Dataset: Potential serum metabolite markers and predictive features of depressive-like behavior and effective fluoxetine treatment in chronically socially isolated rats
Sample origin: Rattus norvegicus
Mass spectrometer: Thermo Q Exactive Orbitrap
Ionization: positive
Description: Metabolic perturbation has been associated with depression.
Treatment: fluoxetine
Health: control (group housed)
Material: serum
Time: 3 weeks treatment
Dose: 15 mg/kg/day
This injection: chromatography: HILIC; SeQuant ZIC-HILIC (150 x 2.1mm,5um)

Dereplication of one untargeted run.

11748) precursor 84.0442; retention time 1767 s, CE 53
56.0500 380 "C3H6N+ loss of CO", 74.9596 102, 84.0448 1000 "C4H6NO+ (precursor)"
Identity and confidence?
The ion is C4H6NO+.

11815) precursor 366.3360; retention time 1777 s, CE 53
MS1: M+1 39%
55.0547 474 "C4H7+", 67.0545 1000 "C5H7+", 79.0546 400 "C6H7+", 81.0701 384 "C6H9+", 91.0545 157 "C7H7+", 91.9495 197, 103.0688 144, 202.9902 169, 329.0437 173, 366.3377 304 "C23H44NO2+ (precursor)"
Identity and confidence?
The ion is C23H44NO2+.

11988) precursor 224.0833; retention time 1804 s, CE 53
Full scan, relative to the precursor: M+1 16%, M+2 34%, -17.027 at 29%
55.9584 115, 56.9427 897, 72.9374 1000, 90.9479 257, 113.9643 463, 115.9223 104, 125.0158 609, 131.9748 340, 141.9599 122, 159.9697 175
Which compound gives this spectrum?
Not annotated.

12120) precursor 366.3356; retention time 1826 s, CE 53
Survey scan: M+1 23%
55.0548 473 "C4H7+", 56.0090 216, 67.0546 1000 "C5H7+", 79.0545 268 "C6H7+", 81.0701 711 "C6H9+", 95.0861 266 "C7H11+", 154.0299 251
What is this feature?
The ion is C23H44NO2+.

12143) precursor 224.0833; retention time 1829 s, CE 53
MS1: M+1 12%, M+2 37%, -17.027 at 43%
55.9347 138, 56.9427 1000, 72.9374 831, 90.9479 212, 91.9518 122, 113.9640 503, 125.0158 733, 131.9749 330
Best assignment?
Not annotated.

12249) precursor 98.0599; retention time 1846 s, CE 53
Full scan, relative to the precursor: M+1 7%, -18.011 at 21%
54.9171 55, 57.0339 67 "C3H5O+ loss of C2H3N", 70.0654 80 "C4H8N+ loss of CO", 91.9524 76, 98.0603 1000 "C5H8NO+ (precursor)"
What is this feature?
The ion is C5H8NO+.

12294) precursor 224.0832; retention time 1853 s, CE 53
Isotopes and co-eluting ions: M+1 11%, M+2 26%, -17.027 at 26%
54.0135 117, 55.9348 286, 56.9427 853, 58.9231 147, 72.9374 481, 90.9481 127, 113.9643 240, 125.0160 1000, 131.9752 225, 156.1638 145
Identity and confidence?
Unassigned.

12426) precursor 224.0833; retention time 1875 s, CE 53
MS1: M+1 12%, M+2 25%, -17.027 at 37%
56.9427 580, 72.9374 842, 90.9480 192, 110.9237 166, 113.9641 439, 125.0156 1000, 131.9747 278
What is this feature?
Unknown.

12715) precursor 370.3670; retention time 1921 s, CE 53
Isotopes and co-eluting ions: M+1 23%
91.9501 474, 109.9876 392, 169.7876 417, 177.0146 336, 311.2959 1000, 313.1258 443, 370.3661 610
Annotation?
Unassigned.

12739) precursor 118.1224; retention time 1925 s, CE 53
55.0547 457 "C4H7+ loss of C2H9NO", 58.0656 392 "C3H8N+ loss of C3H8O", 59.0733 137, 72.0810 1000 "C4H10N+ loss of C2H6O", 93.9708 109
Annotation?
The ion is C6H16NO+. Likely class: Organonitrogen compounds.
Ranked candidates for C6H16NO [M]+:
- 2-methylcholine, CC(O)C[N+](C)(C)C (10%)
- not listed (90%)

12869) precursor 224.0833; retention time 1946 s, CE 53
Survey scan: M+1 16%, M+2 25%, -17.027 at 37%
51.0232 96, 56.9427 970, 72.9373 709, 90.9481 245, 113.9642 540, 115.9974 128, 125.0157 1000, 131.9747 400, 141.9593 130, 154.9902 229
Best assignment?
Unknown.

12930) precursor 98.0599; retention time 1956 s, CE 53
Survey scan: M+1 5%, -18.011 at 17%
57.0339 47 "C3H5O+ loss of C2H3N", 70.0655 108 "C4H8N+ loss of CO", 72.0144 47, 98.0603 1000 "C5H8NO+ (precursor)"
Best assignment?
The ion is C5H8NO+.
